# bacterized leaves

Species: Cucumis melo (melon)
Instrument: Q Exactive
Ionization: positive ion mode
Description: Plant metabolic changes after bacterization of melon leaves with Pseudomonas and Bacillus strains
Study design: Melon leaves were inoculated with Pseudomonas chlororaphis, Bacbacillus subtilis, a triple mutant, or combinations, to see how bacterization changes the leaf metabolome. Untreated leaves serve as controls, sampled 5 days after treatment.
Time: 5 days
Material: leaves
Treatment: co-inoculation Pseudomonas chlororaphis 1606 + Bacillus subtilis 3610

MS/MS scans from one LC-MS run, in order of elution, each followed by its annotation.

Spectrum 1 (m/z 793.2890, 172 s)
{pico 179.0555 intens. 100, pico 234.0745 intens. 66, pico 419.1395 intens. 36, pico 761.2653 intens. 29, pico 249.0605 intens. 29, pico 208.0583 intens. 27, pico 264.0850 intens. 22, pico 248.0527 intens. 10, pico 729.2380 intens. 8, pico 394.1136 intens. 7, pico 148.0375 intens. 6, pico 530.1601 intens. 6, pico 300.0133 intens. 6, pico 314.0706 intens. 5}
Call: No annotation.

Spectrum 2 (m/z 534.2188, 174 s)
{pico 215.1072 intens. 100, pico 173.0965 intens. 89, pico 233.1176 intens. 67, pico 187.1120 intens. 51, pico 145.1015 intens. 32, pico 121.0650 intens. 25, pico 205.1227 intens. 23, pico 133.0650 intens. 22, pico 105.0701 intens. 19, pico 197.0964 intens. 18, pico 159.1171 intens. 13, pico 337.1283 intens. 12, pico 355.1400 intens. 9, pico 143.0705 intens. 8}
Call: Assigned ions: 233.1176 C14H17O3+, 215.1072 C14H15O2+, 187.1120 C13H15O+, 173.0965 C12H13O+, 145.1015 C11H13+, 121.0650 C8H9O+. Ion C23H36NO13+, likely [M+NH4]+ of C23H32O13; structure open.

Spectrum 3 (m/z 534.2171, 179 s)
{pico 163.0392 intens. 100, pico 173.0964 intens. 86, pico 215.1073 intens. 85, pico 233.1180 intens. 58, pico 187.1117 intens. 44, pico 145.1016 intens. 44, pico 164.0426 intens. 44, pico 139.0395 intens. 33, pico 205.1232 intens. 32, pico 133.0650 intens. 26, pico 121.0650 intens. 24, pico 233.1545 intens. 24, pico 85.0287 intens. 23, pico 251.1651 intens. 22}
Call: Ion C23H36NO13+, likely [M+NH4]+ of C23H32O13; structure open.

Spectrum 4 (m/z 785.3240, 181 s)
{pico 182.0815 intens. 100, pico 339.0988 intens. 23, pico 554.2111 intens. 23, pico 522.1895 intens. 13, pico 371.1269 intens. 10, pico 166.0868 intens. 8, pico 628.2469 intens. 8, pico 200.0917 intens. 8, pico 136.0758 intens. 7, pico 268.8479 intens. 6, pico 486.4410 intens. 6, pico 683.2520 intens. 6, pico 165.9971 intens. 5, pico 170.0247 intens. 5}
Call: Unassigned.

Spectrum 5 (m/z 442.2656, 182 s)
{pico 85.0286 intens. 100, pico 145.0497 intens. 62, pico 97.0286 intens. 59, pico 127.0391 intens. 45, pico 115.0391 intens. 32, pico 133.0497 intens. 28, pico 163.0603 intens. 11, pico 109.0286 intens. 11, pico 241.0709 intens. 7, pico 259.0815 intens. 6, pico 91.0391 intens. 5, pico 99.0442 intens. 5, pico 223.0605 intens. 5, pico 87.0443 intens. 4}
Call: [M+NH4]+, C19H36O10, CCCCCCCCOC1OC(COC2OCC(O)C(O)C2O)C(O)C(O)C1O, 2-octoxy-6-[[(2S,3R,4S,5R)-3,4,5-trihydroxyoxan-2-yl]oxymethyl]oxane-3,4,5-triol [level 2] Stereochemistry is not determined.

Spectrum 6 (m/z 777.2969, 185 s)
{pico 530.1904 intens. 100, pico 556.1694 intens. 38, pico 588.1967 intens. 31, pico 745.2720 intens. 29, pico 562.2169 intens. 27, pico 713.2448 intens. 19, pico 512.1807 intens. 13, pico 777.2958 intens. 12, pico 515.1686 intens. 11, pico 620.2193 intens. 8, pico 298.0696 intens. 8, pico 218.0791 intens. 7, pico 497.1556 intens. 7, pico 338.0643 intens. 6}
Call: Not annotated.

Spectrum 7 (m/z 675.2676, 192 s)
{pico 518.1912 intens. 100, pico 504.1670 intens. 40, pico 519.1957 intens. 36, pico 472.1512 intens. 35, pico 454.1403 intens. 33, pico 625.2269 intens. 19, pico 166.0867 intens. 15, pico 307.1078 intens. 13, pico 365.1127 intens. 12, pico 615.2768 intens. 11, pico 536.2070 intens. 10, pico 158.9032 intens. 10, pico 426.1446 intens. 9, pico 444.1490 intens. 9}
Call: Ion C35H39N4O10+, likely [M+H]+ of C35H38N4O10; structure open. Likely class: Tetrapyrroles and derivatives.

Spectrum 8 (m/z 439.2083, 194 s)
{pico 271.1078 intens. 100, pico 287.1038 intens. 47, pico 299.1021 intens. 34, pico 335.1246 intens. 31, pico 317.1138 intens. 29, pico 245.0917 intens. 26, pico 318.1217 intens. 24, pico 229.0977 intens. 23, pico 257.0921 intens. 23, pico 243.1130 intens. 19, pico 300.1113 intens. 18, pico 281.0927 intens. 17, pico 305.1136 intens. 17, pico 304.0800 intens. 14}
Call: Unassigned.

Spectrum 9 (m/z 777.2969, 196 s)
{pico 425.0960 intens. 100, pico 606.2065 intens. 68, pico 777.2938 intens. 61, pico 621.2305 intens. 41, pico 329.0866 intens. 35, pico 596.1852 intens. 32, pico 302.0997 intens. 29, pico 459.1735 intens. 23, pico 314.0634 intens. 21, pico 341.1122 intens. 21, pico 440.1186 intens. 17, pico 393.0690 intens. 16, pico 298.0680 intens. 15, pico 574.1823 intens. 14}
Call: Unknown.

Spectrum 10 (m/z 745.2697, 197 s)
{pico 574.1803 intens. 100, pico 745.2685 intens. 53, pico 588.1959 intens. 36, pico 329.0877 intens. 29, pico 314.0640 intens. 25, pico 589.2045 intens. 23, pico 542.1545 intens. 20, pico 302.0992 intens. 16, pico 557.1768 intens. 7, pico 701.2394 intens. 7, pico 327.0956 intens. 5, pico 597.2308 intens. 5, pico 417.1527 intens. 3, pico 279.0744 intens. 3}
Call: Not annotated.

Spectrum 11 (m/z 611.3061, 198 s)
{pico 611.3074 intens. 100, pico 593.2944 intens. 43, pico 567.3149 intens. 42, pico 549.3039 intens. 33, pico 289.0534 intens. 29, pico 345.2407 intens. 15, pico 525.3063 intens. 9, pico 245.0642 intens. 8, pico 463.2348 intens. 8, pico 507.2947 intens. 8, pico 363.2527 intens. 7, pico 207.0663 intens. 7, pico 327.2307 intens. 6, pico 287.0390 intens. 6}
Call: Ion C29H48NaO12+, likely [M+Na]+ of C29H48O12; structure open. Likely class: Prenol lipids.

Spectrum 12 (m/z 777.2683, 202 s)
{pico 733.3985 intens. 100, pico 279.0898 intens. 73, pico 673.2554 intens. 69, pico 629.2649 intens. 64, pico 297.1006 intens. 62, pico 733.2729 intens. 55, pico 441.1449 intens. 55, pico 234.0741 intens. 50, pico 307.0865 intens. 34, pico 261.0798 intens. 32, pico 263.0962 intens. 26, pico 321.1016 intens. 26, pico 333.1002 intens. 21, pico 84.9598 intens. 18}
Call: No confident match or formula.

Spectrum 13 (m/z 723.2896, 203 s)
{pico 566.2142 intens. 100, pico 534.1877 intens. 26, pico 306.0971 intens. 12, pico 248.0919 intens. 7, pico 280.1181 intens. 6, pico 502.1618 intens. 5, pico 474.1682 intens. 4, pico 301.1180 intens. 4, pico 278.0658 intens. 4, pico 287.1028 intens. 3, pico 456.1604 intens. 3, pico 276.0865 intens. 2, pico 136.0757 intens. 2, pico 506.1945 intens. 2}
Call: Unknown.

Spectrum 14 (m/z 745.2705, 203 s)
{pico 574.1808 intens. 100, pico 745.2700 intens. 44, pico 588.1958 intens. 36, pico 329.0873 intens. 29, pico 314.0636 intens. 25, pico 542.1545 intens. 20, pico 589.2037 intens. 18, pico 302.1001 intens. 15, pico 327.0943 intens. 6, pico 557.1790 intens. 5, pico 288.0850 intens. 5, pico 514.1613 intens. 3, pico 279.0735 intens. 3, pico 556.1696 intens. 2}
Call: No confident match or formula.

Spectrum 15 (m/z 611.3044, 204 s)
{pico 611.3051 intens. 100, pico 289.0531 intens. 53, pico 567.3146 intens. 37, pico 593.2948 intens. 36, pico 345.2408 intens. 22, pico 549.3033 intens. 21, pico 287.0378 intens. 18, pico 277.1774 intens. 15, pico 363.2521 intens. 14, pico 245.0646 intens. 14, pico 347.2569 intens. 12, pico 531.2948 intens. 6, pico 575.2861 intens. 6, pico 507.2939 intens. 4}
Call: Ion C29H48NaO12+, likely [M+Na]+ of C29H48O12; structure open.

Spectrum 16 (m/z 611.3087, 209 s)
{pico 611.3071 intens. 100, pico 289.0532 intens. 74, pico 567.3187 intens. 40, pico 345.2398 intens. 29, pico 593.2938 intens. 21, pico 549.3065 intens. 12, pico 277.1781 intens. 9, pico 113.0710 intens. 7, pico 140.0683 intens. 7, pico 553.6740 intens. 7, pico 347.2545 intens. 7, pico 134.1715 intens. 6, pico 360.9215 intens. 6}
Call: Ion C29H48NaO12+, likely [M+Na]+ of C29H48O12; structure open. Likely class: Prenol lipids.

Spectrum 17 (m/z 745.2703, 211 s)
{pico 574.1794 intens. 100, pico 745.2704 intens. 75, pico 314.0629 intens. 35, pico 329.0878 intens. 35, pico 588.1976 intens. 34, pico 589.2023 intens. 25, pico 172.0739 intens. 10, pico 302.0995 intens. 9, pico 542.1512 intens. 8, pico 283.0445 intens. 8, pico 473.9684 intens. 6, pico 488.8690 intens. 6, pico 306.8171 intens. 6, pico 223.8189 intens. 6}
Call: Unassigned.

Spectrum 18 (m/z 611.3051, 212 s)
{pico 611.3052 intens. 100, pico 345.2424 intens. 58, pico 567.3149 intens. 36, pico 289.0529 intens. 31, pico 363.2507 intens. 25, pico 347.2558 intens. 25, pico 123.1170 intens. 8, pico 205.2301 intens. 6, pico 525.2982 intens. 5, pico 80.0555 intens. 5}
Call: Ion C29H48NaO12+, likely [M+Na]+ of C29H48O12; structure open. Likely class: Prenol lipids.

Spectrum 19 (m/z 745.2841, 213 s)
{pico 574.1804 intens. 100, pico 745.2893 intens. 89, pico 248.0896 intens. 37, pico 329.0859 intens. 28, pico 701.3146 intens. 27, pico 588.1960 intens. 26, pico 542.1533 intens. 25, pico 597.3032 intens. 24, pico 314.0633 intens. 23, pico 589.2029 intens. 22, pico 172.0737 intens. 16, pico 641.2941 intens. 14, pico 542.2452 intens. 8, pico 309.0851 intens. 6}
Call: No confident match or formula.

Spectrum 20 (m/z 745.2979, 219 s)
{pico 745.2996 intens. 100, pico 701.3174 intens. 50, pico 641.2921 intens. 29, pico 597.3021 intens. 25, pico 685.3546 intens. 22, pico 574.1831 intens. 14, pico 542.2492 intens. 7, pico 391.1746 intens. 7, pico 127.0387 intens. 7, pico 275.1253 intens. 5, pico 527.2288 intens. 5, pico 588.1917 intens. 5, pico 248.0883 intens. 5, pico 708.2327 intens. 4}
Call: No annotation.

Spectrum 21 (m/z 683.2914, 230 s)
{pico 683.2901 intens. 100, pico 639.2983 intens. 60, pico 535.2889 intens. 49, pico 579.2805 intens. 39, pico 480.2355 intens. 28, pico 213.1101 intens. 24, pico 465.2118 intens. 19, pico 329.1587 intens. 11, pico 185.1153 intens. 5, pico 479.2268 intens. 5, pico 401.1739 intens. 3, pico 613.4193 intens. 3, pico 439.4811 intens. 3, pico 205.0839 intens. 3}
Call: Not annotated.

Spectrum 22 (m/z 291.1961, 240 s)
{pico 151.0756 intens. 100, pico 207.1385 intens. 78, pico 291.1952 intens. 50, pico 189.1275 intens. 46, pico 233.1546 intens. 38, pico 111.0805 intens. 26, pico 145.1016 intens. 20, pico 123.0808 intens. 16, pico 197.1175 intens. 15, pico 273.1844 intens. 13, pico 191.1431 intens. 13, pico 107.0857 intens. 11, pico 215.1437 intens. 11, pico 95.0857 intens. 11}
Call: Assigned ions: 207.1385 C13H19O2+, 189.1275 C13H17O+, 151.0756 C9H11O2+. The ion is C18H27O3+.

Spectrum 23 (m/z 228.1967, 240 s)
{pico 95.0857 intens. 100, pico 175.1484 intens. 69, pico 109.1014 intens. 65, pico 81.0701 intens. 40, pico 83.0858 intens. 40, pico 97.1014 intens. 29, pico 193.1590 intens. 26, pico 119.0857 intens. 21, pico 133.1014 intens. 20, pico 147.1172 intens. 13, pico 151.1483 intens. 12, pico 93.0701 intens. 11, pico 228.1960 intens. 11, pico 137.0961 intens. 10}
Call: The ion is C13H26NO2+. Likely class: Fatty Acyls.

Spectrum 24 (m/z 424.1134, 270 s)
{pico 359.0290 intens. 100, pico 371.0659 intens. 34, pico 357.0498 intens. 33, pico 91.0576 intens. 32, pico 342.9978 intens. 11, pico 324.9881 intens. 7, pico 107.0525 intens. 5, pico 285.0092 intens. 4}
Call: Not annotated.

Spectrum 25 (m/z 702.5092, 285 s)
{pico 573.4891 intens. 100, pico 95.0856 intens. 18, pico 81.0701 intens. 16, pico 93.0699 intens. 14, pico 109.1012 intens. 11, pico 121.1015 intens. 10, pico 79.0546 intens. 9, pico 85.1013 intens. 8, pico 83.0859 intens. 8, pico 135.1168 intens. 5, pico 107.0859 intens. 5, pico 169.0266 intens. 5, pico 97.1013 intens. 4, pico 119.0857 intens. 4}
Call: The ion is C38H73NO8P+.

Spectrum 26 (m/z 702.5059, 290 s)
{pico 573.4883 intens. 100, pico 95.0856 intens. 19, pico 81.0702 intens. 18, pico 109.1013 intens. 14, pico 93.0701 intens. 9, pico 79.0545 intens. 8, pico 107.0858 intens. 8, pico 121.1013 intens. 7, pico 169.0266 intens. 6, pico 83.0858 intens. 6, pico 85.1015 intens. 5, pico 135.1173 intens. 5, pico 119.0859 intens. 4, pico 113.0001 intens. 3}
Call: Assigned ions: 573.4883 C37H65O4+, 109.1013 C8H13+, 95.0856 C7H11+, 93.0701 C7H9+, 81.0702 C6H9+, 79.0545 C6H7+. The ion is C38H73NO8P+.

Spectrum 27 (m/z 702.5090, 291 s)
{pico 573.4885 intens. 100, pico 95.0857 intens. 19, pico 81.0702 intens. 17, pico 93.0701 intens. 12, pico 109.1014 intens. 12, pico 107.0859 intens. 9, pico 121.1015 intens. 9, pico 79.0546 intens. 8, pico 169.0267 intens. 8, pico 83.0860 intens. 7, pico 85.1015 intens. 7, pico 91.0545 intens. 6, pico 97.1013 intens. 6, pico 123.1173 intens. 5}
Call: The ion is C38H73NO8P+. Likely class: Glycerophospholipids.

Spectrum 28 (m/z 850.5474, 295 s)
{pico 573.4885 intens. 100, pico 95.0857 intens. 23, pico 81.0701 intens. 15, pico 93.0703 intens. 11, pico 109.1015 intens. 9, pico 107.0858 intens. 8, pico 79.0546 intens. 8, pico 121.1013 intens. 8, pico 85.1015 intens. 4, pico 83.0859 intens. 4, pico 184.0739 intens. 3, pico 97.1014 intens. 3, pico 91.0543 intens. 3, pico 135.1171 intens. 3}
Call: Level 3: PI 34:3 | C43H77O13P | [M+NH4]+.

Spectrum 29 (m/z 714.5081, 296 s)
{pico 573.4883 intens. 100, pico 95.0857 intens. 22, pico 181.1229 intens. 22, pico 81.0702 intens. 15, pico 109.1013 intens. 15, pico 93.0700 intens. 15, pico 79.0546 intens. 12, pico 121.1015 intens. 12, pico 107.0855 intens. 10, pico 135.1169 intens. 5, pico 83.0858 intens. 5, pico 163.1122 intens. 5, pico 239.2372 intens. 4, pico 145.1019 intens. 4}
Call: Main product ions: 573.4883 C37H65O4+, 181.1229 C11H17O2+, 95.0857 C7H11+, 81.0702 C6H9+. Fragments are those of a phosphatidylethanolamine. Mass fits PE 34:3, C39H72NO8P, as [M+H]+.

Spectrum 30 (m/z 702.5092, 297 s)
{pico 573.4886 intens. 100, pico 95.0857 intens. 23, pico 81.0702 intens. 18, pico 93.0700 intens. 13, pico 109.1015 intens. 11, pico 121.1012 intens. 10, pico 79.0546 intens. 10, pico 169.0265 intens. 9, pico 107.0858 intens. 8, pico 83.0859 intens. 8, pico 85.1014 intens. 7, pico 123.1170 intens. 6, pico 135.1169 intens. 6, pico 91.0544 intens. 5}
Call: Main product ions: 573.4886 C37H65O4+, 95.0857 C7H11+. The ion is C38H73NO8P+.

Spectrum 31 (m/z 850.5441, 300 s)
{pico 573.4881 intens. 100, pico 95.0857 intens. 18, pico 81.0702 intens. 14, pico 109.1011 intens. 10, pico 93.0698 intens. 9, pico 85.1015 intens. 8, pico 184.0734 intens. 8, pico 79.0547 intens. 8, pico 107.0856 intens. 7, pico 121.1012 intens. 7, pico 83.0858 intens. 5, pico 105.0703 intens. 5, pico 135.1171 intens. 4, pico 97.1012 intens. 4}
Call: Main product ions: 573.4881 C37H65O4+, 109.1011 C8H13+, 95.0857 C7H11+, 93.0698 C7H9+, 85.1015 C6H13+, 81.0702 C6H9+. phosphatidylinositol; PI 34:3; C43H77O13P; [M+NH4]+.

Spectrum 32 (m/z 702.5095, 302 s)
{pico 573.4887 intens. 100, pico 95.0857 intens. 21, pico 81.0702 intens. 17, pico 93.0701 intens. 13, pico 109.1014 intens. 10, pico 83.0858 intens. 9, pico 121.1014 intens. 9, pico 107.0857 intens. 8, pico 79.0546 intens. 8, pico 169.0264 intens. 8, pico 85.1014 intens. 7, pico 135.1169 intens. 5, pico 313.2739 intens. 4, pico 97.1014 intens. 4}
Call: Fragments: 573.4887 C37H65O4+, 109.1014 C8H13+, 95.0857 C7H11+, 93.0701 C7H9+, 83.0858 C6H11+, 81.0702 C6H9+. The ion is C38H73NO8P+.

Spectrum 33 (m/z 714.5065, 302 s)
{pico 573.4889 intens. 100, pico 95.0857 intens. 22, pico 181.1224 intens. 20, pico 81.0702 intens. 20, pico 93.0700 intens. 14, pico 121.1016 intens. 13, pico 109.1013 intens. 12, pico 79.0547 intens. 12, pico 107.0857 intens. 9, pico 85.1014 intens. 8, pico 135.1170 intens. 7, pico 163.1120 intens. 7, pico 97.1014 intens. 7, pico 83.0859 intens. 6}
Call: Fragments are those of a phosphatidylethanolamine. Mass fits PE 34:3, C39H72NO8P, as [M+H]+.
